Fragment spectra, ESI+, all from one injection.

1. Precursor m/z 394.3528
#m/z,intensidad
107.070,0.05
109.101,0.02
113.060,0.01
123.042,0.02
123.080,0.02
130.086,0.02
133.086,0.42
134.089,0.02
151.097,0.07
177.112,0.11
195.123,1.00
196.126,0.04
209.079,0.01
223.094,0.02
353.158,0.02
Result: Fragment formulas: 195.123 C8H19O5+, 151.097 C6H15O4+, 107.070 C4H11O3+. Likely formula C21H44O5 ([M+NH4]+, ion C21H48NO5+). Observed at 8.1 min.
Candidates for C21H44O5 [M+NH4]+, with the chance of each: 2-[2-[2-(2-tridecoxyethoxy)ethoxy]ethoxy]ethanol, CCCCCCCCCCCCCOCCOCCOCCOCCO (0.43) | 2-[2-[2-(2-tridecan-7-yloxyethoxy)ethoxy]ethoxy]ethanol, CCCCCCC(CCCCCC)OCCOCCOCCOCCO (0.03) | CCCCCCCCCCCC(C)OCCOCCOCCOCCO (in silico) (0.03) | none of these (0.51)

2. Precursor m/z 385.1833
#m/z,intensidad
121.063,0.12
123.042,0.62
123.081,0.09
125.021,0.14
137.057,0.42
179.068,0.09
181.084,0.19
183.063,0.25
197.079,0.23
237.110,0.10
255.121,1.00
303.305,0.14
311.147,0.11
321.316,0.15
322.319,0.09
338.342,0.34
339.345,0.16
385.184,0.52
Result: Likely formula C17H30O8 ([M+Na]+, ion C17H30NaO8+). Observed at 8.4 min.

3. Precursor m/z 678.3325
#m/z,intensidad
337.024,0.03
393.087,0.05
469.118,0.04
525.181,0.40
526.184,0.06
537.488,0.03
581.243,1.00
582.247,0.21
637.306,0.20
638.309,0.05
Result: No annotation. Observed at 8.3 min.

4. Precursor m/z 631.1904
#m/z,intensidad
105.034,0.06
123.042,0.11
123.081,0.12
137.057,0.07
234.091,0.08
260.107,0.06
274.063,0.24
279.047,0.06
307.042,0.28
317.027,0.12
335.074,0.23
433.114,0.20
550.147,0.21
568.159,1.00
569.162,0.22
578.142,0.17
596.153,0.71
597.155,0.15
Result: Peaks explained: 596.153 C23H29F3N3O10S+, 578.142 C23H27F3N3O9S+, 568.159 C22H29F3N3O9S+, 550.147 C22H27F3N3O8S+, 137.057 C6H8F3+, 123.042 C5H6F3+. The ion is best explained as C23H34F3N4O11S+. Observed at 7.1 min.

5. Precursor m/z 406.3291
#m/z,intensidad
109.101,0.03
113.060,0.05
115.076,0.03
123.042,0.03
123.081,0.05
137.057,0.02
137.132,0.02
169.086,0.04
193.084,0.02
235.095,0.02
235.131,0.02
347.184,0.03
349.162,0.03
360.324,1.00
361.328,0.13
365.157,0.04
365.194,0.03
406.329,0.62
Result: Likely formula C23H45NO3 ([M+Na]+, ion C23H45NNaO3+). This ion alone may not settle the call. Observed at 8.5 min.

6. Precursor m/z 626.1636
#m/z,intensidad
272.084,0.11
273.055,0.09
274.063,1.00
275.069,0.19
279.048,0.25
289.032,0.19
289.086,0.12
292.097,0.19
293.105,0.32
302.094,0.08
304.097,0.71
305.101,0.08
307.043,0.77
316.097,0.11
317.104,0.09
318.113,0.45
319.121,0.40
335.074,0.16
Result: No confident match or formula. Observed at 7.6 min.

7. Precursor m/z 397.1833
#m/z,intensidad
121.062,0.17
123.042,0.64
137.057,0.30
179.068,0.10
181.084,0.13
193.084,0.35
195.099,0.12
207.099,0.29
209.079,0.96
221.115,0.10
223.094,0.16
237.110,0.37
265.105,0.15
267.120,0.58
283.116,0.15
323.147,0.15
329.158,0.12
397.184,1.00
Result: Fragment formulas: 267.120 C12H20NaO5+, 237.110 C11H18NaO4+, 209.079 C9H14NaO4+, 193.084 C9H14NaO3+, 137.057 C6H10NaO2+, 123.042 C5H8NaO2+. Likely formula C18H30O8 ([M+Na]+, ion C18H30NaO8+). Observed at 10.7 min.

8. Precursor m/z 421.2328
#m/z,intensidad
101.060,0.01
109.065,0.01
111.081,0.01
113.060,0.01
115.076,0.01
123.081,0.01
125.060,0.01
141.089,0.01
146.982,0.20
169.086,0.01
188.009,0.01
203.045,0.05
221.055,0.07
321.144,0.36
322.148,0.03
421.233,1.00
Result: Peaks explained: 321.144 C12H27NaO6P+, 221.055 C6H15NaO5P+, 146.982 C2H5NaO4P+. Likely formula C18H39O7P ([M+Na]+, ion C18H39NaO7P+). Observed at 7.5 min.
Candidates for C18H39O7P [M+Na]+, with the chance of each: Tri(butoxyethyl)phosphate, CCCCOCCOP(=O)(OCCOCCCC)OCCOCCCC (0.17) | none of these (0.83)

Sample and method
Organism or sample type: Streptomyces sp.
Acquired on: Q Exactive
Extract: methanol
Method: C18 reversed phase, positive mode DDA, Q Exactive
Medium: ISP-2 agar
Time: 14 days
Material: culture extract
Data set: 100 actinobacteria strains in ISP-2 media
